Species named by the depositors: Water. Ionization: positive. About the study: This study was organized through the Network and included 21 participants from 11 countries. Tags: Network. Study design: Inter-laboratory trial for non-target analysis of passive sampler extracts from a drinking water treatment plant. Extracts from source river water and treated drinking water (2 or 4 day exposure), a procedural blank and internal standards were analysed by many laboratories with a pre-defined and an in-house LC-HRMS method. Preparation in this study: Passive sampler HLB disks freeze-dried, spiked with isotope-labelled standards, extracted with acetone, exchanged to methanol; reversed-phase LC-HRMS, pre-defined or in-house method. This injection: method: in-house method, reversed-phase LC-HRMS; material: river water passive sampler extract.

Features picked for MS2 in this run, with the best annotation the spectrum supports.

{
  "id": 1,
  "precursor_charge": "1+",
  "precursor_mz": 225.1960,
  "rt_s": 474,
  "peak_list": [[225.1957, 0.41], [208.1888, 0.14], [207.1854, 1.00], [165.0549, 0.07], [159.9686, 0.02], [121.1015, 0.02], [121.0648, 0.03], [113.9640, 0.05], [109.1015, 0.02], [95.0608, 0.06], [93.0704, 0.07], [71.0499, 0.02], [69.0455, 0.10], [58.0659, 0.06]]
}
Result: Likely formula C13H24N2O ([M+H]+, ion C13H25N2O+).
Possible structures for C13H24N2O [M+H]+ (probability): 1-(1H-imidazol-2-yl)decan-1-ol, CCCCCCCCCC(O)c1ncc[nH]1 36%; 1-(1H-imidazol-2-yl)decan-2-ol, CCCCCCCCC(O)Cc1ncc[nH]1 12%; CCCCCCCCCC(O)c1cnc[nH]1 (in silico) 4%; other 48%
Fragment ions: 58.0659 C3H8N+; 69.0455 C3H5N2+; 93.0704 C7H9+; 95.0608 C5H7N2+; 207.1854 C13H23N2+ (loss of H2O); 225.1957 C13H25N2O+ precursor

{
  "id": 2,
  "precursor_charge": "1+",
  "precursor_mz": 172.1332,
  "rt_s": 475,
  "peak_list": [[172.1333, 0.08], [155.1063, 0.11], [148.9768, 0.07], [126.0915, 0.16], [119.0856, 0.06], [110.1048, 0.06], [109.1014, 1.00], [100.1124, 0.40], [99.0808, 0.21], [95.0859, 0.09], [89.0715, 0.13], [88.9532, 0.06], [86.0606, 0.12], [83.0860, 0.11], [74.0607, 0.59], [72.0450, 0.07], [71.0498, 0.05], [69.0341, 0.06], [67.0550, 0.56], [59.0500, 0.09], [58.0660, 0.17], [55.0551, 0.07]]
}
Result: The ion is C9H18NO2+.
Fragment ions: 55.0551 C4H7+; 59.0500 C3H7O+; 67.0550 C5H7+; 69.0341 C4H5O+; 71.0498 C4H7O+; 83.0860 C6H11+ (loss of C3H7NO2); 95.0859 C7H11+ (loss of C2H7NO2); 99.0808 C6H11O+ (loss of C3H7NO); 109.1014 C8H13+ (loss of CH5NO2); 119.0856 C9H11+ (loss of 2 H2O + NH3); 155.1063 C9H15O2+ (loss of NH3); 172.1333 C9H18NO2+ precursor

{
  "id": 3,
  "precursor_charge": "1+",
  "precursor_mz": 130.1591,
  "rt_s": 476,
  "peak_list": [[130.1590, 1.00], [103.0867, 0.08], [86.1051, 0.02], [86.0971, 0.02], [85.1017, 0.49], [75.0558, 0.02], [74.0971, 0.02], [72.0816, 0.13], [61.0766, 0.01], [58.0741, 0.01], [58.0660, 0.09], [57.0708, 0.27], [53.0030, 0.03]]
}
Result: The ion is C8H20N+. Class: Organonitrogen compounds.
Fragment ions: 57.0708 C4H9+ (loss of C4H11N); 58.0660 C3H8N+ (loss of C5H12); 72.0816 C4H10N+ (loss of C4H10); 74.0971 C4H12N+ (loss of C4H8); 85.1017 C6H13+ (loss of C2H7N); 130.1590 C8H20N+ precursor

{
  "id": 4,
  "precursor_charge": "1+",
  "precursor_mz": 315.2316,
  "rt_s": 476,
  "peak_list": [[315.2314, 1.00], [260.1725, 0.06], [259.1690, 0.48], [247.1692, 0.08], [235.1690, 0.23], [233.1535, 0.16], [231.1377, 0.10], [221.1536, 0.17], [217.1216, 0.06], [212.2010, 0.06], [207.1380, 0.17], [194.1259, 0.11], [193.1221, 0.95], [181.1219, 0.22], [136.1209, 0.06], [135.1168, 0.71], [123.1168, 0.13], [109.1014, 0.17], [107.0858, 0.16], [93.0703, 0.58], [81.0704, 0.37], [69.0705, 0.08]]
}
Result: Likely formula C21H30O2 ([M+H]+, ion C21H31O2+).
Possible structures for C21H30O2 [M+H]+ (probability): delta9-Tetrahydrocannabinol, CCCCCc1cc(O)c2c(c1)OC(C)(C)C1CCC(C)=CC21 21%; Cannabidiol, C=C(C)C1CCC(C)=CC1c1c(O)cc(CCCCC)cc1O 19%; Isotetrahydrocannabinol, C=C(C)C1CCC2(C)CC1c1c(O)cc(CCCCC)cc1O2 4%; C=C(C)C1CCC=C(C)C1c1c(O)cc(CCCCC)cc1O 4%; CC=CC1CCC(C)=CC1c1c(O)cc(CCCCC)cc1O 4%; other 48%
Fragment ions: 69.0705 C5H9+; 81.0704 C6H9+; 93.0703 C7H9+; 107.0858 C8H11+; 109.1014 C8H13+; 123.1168 C9H15+; 135.1168 C10H15+; 181.1219 C11H17O2+; 193.1221 C12H17O2+; 207.1380 C13H19O2+; 217.1216 C14H17O2+ (loss of C7H14); 221.1536 C14H21O2+ (loss of C7H10); 231.1377 C15H19O2+ (loss of C6H12); 233.1535 C15H21O2+ (loss of C6H10); 235.1690 C15H23O2+ (loss of C6H8); 247.1692 C16H23O2+ (loss of C5H8); 259.1690 C17H23O2+ (loss of C4H8); 315.2314 C21H31O2+ precursor

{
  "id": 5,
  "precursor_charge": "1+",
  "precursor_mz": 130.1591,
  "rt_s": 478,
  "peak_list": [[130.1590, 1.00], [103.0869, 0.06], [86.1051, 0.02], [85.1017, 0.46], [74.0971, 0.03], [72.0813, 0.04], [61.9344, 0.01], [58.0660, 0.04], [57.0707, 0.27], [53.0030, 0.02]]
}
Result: The ion is C8H20N+. Class: Organonitrogen compounds.
Fragment ions: 57.0707 C4H9+ (loss of C4H11N); 58.0660 C3H8N+ (loss of C5H12); 72.0813 C4H10N+ (loss of C4H10); 74.0971 C4H12N+ (loss of C4H8); 85.1017 C6H13+ (loss of C2H7N); 130.1590 C8H20N+ precursor

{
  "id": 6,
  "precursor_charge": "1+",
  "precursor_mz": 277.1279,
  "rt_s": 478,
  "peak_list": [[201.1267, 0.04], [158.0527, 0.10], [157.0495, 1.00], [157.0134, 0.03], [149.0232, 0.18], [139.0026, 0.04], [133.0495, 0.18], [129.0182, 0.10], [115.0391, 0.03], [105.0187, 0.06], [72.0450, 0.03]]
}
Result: [M+H]+, C12H20O7, CCOC(=O)C(O)(CC(=O)OCC)CC(=O)OCC, Triethyl citrate [level 2].
Fragment ions: 105.0187 C3H5O4+; 115.0391 C5H7O3+; 129.0182 C5H5O4+; 133.0495 C5H9O4+; 157.0495 C7H9O4+

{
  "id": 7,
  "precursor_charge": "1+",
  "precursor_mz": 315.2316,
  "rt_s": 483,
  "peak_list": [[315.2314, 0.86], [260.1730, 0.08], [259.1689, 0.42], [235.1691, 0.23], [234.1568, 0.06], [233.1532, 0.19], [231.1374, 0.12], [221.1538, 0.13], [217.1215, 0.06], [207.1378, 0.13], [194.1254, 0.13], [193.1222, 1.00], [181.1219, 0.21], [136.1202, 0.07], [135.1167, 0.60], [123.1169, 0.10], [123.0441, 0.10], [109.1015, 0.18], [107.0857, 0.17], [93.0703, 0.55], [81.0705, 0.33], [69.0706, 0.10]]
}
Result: Likely formula C21H30O2 ([M+H]+, ion C21H31O2+).
Possible structures for C21H30O2 [M+H]+ (probability): delta9-Tetrahydrocannabinol, CCCCCc1cc(O)c2c(c1)OC(C)(C)C1CCC(C)=CC21 21%; Cannabidiol, C=C(C)C1CCC(C)=CC1c1c(O)cc(CCCCC)cc1O 19%; Isotetrahydrocannabinol, C=C(C)C1CCC2(C)CC1c1c(O)cc(CCCCC)cc1O2 4%; C=C(C)C1CCC=C(C)C1c1c(O)cc(CCCCC)cc1O 4%; CC=CC1CCC(C)=CC1c1c(O)cc(CCCCC)cc1O 4%; other 48%
Fragment ions: 69.0706 C5H9+; 81.0705 C6H9+; 93.0703 C7H9+; 107.0857 C8H11+; 109.1015 C8H13+; 123.0441 C7H7O2+; 123.1169 C9H15+; 135.1167 C10H15+; 181.1219 C11H17O2+; 193.1222 C12H17O2+; 207.1378 C13H19O2+; 217.1215 C14H17O2+ (loss of C7H14); 221.1538 C14H21O2+ (loss of C7H10); 231.1374 C15H19O2+ (loss of C6H12); 233.1532 C15H21O2+ (loss of C6H10); 235.1691 C15H23O2+ (loss of C6H8); 259.1689 C17H23O2+ (loss of C4H8); 315.2314 C21H31O2+ precursor

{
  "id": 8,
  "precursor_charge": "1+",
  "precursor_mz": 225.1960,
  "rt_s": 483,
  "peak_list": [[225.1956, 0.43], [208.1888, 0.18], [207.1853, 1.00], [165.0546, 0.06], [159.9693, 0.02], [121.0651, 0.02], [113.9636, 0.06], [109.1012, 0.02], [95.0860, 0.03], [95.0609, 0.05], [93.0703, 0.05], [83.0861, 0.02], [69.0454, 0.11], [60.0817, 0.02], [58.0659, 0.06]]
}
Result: Likely formula C13H24N2O ([M+H]+, ion C13H25N2O+).
Possible structures for C13H24N2O [M+H]+ (probability): 1-(1H-imidazol-2-yl)decan-1-ol, CCCCCCCCCC(O)c1ncc[nH]1 36%; 1-(1H-imidazol-2-yl)decan-2-ol, CCCCCCCCC(O)Cc1ncc[nH]1 12%; CCCCCCCCCC(O)c1cnc[nH]1 (in silico) 4%; other 48%
Fragment ions: 58.0659 C3H8N+; 69.0454 C3H5N2+; 93.0703 C7H9+; 95.0609 C5H7N2+; 207.1853 C13H23N2+ (loss of H2O); 225.1956 C13H25N2O+ precursor

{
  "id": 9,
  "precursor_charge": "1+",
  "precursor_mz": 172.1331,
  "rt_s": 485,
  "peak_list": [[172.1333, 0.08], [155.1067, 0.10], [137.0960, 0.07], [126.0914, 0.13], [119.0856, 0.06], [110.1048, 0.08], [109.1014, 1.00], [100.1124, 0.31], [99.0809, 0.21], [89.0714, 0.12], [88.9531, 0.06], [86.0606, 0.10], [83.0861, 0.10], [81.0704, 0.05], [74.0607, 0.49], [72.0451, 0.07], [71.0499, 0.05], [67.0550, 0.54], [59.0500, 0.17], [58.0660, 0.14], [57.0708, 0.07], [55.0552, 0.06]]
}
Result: The ion is C9H18NO2+.
Fragment ions: 55.0552 C4H7+; 57.0708 C4H9+; 59.0500 C3H7O+; 67.0550 C5H7+; 71.0499 C4H7O+; 81.0704 C6H9+ (loss of C3H9NO2); 83.0861 C6H11+ (loss of C3H7NO2); 99.0809 C6H11O+ (loss of C3H7NO); 109.1014 C8H13+ (loss of CH5NO2); 119.0856 C9H11+ (loss of 2 H2O + NH3); 137.0960 C9H13O+ (loss of H2O + NH3); 155.1067 C9H15O2+ (loss of NH3); 172.1333 C9H18NO2+ precursor

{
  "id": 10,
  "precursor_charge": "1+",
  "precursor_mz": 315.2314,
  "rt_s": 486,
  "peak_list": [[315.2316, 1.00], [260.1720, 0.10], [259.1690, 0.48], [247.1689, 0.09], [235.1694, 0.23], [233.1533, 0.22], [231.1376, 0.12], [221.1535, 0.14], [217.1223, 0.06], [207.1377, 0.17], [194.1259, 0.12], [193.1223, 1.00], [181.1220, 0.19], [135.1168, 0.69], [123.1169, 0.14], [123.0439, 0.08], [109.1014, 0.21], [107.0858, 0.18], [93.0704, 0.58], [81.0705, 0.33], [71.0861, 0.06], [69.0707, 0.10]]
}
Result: Likely formula C21H30O2 ([M+H]+, ion C21H31O2+).
Possible structures for C21H30O2 [M+H]+ (probability): delta9-Tetrahydrocannabinol, CCCCCc1cc(O)c2c(c1)OC(C)(C)C1CCC(C)=CC21 21%; Cannabidiol, C=C(C)C1CCC(C)=CC1c1c(O)cc(CCCCC)cc1O 19%; Isotetrahydrocannabinol, C=C(C)C1CCC2(C)CC1c1c(O)cc(CCCCC)cc1O2 4%; C=C(C)C1CCC=C(C)C1c1c(O)cc(CCCCC)cc1O 4%; CC=CC1CCC(C)=CC1c1c(O)cc(CCCCC)cc1O 4%; other 48%
Fragment ions: 69.0707 C5H9+; 71.0861 C5H11+; 81.0705 C6H9+; 93.0704 C7H9+; 107.0858 C8H11+; 109.1014 C8H13+; 123.0439 C7H7O2+; 123.1169 C9H15+; 135.1168 C10H15+; 181.1220 C11H17O2+; 193.1223 C12H17O2+; 207.1377 C13H19O2+; 217.1223 C14H17O2+ (loss of C7H14); 221.1535 C14H21O2+ (loss of C7H10); 231.1376 C15H19O2+ (loss of C6H12); 233.1533 C15H21O2+ (loss of C6H10); 235.1694 C15H23O2+ (loss of C6H8); 247.1689 C16H23O2+ (loss of C5H8); 259.1690 C17H23O2+ (loss of C4H8); 315.2316 C21H31O2+ precursor

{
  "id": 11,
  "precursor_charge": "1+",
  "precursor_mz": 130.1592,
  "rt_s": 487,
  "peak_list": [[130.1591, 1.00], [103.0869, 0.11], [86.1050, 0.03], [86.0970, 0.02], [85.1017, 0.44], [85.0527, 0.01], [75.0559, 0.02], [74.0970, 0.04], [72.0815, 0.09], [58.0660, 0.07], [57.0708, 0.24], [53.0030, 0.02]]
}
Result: The ion is C8H20N+. Class: Organonitrogen compounds.
Fragment ions: 57.0708 C4H9+ (loss of C4H11N); 58.0660 C3H8N+ (loss of C5H12); 72.0815 C4H10N+ (loss of C4H10); 74.0970 C4H12N+ (loss of C4H8); 85.1017 C6H13+ (loss of C2H7N); 86.0970 C5H12N+ (loss of C3H8); 130.1591 C8H20N+ precursor

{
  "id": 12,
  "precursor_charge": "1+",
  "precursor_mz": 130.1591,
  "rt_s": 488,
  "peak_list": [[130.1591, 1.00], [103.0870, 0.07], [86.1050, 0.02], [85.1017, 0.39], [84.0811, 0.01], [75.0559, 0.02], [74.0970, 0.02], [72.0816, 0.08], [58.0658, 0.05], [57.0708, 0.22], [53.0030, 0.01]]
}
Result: The ion is C8H20N+. Class: Organonitrogen compounds.
Fragment ions: 57.0708 C4H9+ (loss of C4H11N); 58.0658 C3H8N+ (loss of C5H12); 72.0816 C4H10N+ (loss of C4H10); 74.0970 C4H12N+ (loss of C4H8); 85.1017 C6H13+ (loss of C2H7N); 130.1591 C8H20N+ precursor

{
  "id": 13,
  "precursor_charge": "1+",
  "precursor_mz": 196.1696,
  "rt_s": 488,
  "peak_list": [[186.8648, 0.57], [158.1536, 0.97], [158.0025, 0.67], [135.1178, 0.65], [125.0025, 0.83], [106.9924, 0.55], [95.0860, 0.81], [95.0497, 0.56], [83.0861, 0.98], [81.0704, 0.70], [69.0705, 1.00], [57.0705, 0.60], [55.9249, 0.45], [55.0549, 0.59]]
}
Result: The ion is C12H22NO+.
Fragment ions: 55.0549 C4H7+; 57.0705 C4H9+; 69.0705 C5H9+; 81.0704 C6H9+; 83.0861 C6H11+; 95.0497 C6H7O+; 95.0860 C7H11+; 135.1178 C10H15+ (loss of C2H7NO); 158.1536 C9H20NO+ (loss of C3H2)

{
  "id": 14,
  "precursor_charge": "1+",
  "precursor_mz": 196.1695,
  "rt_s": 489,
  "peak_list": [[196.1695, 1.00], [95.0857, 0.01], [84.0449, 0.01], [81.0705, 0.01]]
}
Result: The ion is C12H22NO+.
Fragment ions: 81.0705 C6H9+; 84.0449 C4H6NO+; 95.0857 C7H11+; 196.1695 C12H22NO+ precursor

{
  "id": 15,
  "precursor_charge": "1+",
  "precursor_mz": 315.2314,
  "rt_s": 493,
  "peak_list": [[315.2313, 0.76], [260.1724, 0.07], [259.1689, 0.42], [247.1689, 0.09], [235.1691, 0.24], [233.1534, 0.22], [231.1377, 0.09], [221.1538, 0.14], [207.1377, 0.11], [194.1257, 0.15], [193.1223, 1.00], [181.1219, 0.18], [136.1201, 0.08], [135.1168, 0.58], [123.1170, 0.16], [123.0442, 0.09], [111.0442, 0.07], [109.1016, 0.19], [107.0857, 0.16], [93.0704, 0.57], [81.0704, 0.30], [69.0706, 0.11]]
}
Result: Likely formula C21H30O2 ([M+H]+, ion C21H31O2+).
Possible structures for C21H30O2 [M+H]+ (probability): delta9-Tetrahydrocannabinol, CCCCCc1cc(O)c2c(c1)OC(C)(C)C1CCC(C)=CC21 21%; Cannabidiol, C=C(C)C1CCC(C)=CC1c1c(O)cc(CCCCC)cc1O 19%; Isotetrahydrocannabinol, C=C(C)C1CCC2(C)CC1c1c(O)cc(CCCCC)cc1O2 4%; C=C(C)C1CCC=C(C)C1c1c(O)cc(CCCCC)cc1O 4%; CC=CC1CCC(C)=CC1c1c(O)cc(CCCCC)cc1O 4%; other 48%
Fragment ions: 69.0706 C5H9+; 81.0704 C6H9+; 93.0704 C7H9+; 107.0857 C8H11+; 109.1016 C8H13+; 111.0442 C6H7O2+; 123.0442 C7H7O2+; 123.1170 C9H15+; 135.1168 C10H15+; 181.1219 C11H17O2+; 193.1223 C12H17O2+; 207.1377 C13H19O2+; 221.1538 C14H21O2+ (loss of C7H10); 231.1377 C15H19O2+ (loss of C6H12); 233.1534 C15H21O2+ (loss of C6H10); 235.1691 C15H23O2+ (loss of C6H8); 247.1689 C16H23O2+ (loss of C5H8); 259.1689 C17H23O2+ (loss of C4H8); 315.2313 C21H31O2+ precursor

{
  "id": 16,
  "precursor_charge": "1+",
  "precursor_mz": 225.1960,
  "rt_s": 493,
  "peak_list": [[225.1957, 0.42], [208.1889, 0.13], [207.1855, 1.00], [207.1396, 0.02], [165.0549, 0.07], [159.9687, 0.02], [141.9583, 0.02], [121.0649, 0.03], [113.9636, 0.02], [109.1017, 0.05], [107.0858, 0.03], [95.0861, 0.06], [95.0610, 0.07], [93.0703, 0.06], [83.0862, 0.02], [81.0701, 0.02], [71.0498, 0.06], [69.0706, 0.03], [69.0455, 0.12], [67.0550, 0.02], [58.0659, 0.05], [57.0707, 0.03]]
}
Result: Likely formula C13H24N2O ([M+H]+, ion C13H25N2O+).
Possible structures for C13H24N2O [M+H]+ (probability): 1-(1H-imidazol-2-yl)decan-1-ol, CCCCCCCCCC(O)c1ncc[nH]1 36%; 1-(1H-imidazol-2-yl)decan-2-ol, CCCCCCCCC(O)Cc1ncc[nH]1 12%; CCCCCCCCCC(O)c1cnc[nH]1 (in silico) 4%; other 48%
Fragment ions: 58.0659 C3H8N+; 69.0455 C3H5N2+; 71.0498 C4H7O+; 93.0703 C7H9+; 95.0610 C5H7N2+; 95.0861 C7H11+; 109.1017 C8H13+; 207.1855 C13H23N2+ (loss of H2O); 225.1957 C13H25N2O+ precursor

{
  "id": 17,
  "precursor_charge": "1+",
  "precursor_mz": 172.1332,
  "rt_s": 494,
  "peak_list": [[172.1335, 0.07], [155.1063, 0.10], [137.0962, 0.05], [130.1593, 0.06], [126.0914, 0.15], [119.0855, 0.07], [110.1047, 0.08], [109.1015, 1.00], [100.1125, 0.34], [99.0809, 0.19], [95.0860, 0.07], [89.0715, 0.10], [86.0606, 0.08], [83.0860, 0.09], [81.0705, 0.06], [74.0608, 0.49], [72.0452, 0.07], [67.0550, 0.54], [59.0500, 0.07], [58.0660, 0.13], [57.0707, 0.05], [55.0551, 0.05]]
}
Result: The ion is C9H18NO2+.
Fragment ions: 55.0551 C4H7+; 57.0707 C4H9+; 59.0500 C3H7O+; 67.0550 C5H7+; 81.0705 C6H9+ (loss of C3H9NO2); 83.0860 C6H11+ (loss of C3H7NO2); 95.0860 C7H11+ (loss of C2H7NO2); 99.0809 C6H11O+ (loss of C3H7NO); 109.1015 C8H13+ (loss of CH5NO2); 119.0855 C9H11+ (loss of 2 H2O + NH3); 137.0962 C9H13O+ (loss of H2O + NH3); 155.1063 C9H15O2+ (loss of NH3); 172.1335 C9H18NO2+ precursor

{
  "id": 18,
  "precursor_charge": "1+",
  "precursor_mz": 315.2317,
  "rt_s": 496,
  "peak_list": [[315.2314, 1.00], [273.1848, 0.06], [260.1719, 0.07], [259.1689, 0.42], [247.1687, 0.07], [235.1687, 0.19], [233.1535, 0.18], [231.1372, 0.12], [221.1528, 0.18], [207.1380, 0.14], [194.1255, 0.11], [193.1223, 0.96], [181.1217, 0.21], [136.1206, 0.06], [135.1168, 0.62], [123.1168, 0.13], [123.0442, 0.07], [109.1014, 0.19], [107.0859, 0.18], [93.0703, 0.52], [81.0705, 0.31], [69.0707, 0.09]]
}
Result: Likely formula C21H30O2 ([M+H]+, ion C21H31O2+).
Possible structures for C21H30O2 [M+H]+ (probability): delta9-Tetrahydrocannabinol, CCCCCc1cc(O)c2c(c1)OC(C)(C)C1CCC(C)=CC21 21%; Cannabidiol, C=C(C)C1CCC(C)=CC1c1c(O)cc(CCCCC)cc1O 19%; Isotetrahydrocannabinol, C=C(C)C1CCC2(C)CC1c1c(O)cc(CCCCC)cc1O2 4%; C=C(C)C1CCC=C(C)C1c1c(O)cc(CCCCC)cc1O 4%; CC=CC1CCC(C)=CC1c1c(O)cc(CCCCC)cc1O 4%; other 48%
Fragment ions: 69.0707 C5H9+; 81.0705 C6H9+; 93.0703 C7H9+; 107.0859 C8H11+; 109.1014 C8H13+; 123.0442 C7H7O2+; 123.1168 C9H15+; 135.1168 C10H15+; 181.1217 C11H17O2+; 193.1223 C12H17O2+; 207.1380 C13H19O2+; 221.1528 C14H21O2+ (loss of C7H10); 231.1372 C15H19O2+ (loss of C6H12); 233.1535 C15H21O2+ (loss of C6H10); 235.1687 C15H23O2+ (loss of C6H8); 247.1687 C16H23O2+ (loss of C5H8); 259.1689 C17H23O2+ (loss of C4H8); 273.1848 C18H25O2+ (loss of C3H6); 315.2314 C21H31O2+ precursor

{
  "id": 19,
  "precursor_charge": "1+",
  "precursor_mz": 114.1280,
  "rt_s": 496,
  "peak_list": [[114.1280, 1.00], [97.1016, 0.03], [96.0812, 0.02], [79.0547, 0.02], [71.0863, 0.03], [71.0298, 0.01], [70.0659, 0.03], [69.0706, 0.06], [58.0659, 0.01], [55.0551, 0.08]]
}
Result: Likely formula C7H15N ([M+H]+, ion C7H16N+).
Possible structures for C7H15N [M+H]+ (probability): Azocane, C1CCCNCCC1 10%; 2,6-Dimethylpiperidine, CC1CCCC(C)N1 4%; hept-6-en-1-amine, C=CCCCCCN 3%; N-ethenyl-3-methylbutan-1-amine, C=CNCCC(C)C 3%; other 80%
Fragment ions: 55.0551 C4H7+ (loss of C3H9N); 58.0659 C3H8N+ (loss of C4H8); 69.0706 C5H9+ (loss of C2H7N); 70.0659 C4H8N+ (loss of C3H8); 71.0863 C5H11+ (loss of C2H5N); 97.1016 C7H13+ (loss of NH3); 114.1280 C7H16N+ precursor

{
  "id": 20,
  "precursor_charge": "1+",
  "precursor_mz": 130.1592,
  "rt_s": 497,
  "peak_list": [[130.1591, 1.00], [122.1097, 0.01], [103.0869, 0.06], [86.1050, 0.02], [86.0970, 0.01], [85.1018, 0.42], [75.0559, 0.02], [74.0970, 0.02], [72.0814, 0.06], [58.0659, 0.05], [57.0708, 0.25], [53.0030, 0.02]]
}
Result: The ion is C8H20N+. Class: Organonitrogen compounds.
Fragment ions: 57.0708 C4H9+ (loss of C4H11N); 58.0659 C3H8N+ (loss of C5H12); 72.0814 C4H10N+ (loss of C4H10); 85.1018 C6H13+ (loss of C2H7N); 130.1591 C8H20N+ precursor

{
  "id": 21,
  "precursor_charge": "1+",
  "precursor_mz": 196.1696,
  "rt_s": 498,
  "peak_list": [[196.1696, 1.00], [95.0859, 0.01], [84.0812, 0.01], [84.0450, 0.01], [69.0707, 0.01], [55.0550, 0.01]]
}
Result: Likely formula C12H21NO ([M+H]+, ion C12H22NO+).
Possible structures for C12H21NO [M+H]+ (probability): 2-[2-(aziridin-1-yl)propan-2-yl]-5-methylcyclohexan-1-one, CC1CCC(C(C)(C)N2CC2)C(=O)C1 6%; CC1OC1C=CCCC1CCCCN1 (in silico) 4%; other 90%
Fragment ions: 55.0550 C4H7+; 69.0707 C5H9+; 84.0450 C4H6NO+; 84.0812 C5H10N+; 95.0859 C7H11+; 196.1696 C12H22NO+ precursor

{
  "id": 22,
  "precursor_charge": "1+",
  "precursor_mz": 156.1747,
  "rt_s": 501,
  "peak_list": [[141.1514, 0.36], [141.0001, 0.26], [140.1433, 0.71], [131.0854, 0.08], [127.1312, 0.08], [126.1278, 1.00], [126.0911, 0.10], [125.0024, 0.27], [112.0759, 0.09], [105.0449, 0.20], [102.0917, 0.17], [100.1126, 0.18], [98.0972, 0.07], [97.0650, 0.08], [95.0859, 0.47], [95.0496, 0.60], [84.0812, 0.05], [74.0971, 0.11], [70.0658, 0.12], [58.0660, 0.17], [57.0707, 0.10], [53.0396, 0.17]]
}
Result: The ion is C10H22N+.
Fragment ions: 53.0396 C4H5+; 57.0707 C4H9+ (loss of C6H13N); 58.0660 C3H8N+ (loss of C7H14); 70.0658 C4H8N+ (loss of C6H14); 74.0971 C4H12N+ (loss of C6H10); 84.0812 C5H10N+ (loss of C5H12); 98.0972 C6H12N+ (loss of C4H10); 100.1126 C6H14N+ (loss of C4H8); 126.1278 C8H16N+ (loss of C2H6); 140.1433 C9H18N+ (loss of CH4)

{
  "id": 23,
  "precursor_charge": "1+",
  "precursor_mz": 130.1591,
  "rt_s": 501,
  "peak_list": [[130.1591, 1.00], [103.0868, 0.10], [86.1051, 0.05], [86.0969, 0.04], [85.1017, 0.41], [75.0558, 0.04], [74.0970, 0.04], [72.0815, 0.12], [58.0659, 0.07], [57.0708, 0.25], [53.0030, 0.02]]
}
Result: The ion is C8H20N+. Class: Organonitrogen compounds.
Fragment ions: 57.0708 C4H9+ (loss of C4H11N); 58.0659 C3H8N+ (loss of C5H12); 72.0815 C4H10N+ (loss of C4H10); 74.0970 C4H12N+ (loss of C4H8); 85.1017 C6H13+ (loss of C2H7N); 86.0969 C5H12N+ (loss of C3H8); 130.1591 C8H20N+ precursor

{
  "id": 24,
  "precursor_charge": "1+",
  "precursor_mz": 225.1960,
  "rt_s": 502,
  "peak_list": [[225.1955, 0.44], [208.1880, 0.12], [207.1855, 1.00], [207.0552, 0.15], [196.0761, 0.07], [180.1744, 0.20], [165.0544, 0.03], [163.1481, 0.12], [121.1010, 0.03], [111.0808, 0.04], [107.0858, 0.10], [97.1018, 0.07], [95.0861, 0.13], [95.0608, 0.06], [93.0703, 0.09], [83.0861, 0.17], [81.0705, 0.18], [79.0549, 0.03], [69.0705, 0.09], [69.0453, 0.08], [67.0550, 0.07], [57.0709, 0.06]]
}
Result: Likely formula C13H24N2O ([M+H]+, ion C13H25N2O+).
Fragment ions: 57.0709 C4H9+; 67.0550 C5H7+; 69.0453 C3H5N2+; 69.0705 C5H9+; 81.0705 C6H9+; 83.0861 C6H11+; 93.0703 C7H9+; 95.0608 C5H7N2+; 95.0861 C7H11+; 97.1018 C7H13+; 107.0858 C8H11+; 163.1481 C12H19+ (loss of CH6N2O); 180.1744 C12H22N+ (loss of CH3NO); 207.1855 C13H23N2+ (loss of H2O); 225.1955 C13H25N2O+ precursor

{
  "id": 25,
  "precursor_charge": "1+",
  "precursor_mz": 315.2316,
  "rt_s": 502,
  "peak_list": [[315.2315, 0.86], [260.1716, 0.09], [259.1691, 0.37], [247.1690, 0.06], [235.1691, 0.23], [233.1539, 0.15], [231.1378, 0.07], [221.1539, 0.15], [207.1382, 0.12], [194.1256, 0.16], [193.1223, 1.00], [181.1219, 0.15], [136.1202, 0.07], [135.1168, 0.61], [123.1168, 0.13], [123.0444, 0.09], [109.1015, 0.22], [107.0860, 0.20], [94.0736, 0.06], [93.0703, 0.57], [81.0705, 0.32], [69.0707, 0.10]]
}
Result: Likely formula C21H30O2 ([M+H]+, ion C21H31O2+).
Possible structures for C21H30O2 [M+H]+ (probability): delta9-Tetrahydrocannabinol, CCCCCc1cc(O)c2c(c1)OC(C)(C)C1CCC(C)=CC21 21%; Cannabidiol, C=C(C)C1CCC(C)=CC1c1c(O)cc(CCCCC)cc1O 19%; Isotetrahydrocannabinol, C=C(C)C1CCC2(C)CC1c1c(O)cc(CCCCC)cc1O2 4%; C=C(C)C1CCC=C(C)C1c1c(O)cc(CCCCC)cc1O 4%; CC=CC1CCC(C)=CC1c1c(O)cc(CCCCC)cc1O 4%; other 48%
Fragment ions: 69.0707 C5H9+; 81.0705 C6H9+; 93.0703 C7H9+; 107.0860 C8H11+; 109.1015 C8H13+; 123.0444 C7H7O2+; 123.1168 C9H15+; 135.1168 C10H15+; 181.1219 C11H17O2+; 193.1223 C12H17O2+; 207.1382 C13H19O2+; 221.1539 C14H21O2+ (loss of C7H10); 231.1378 C15H19O2+ (loss of C6H12); 233.1539 C15H21O2+ (loss of C6H10); 235.1691 C15H23O2+ (loss of C6H8); 247.1690 C16H23O2+ (loss of C5H8); 259.1691 C17H23O2+ (loss of C4H8); 315.2315 C21H31O2+ precursor
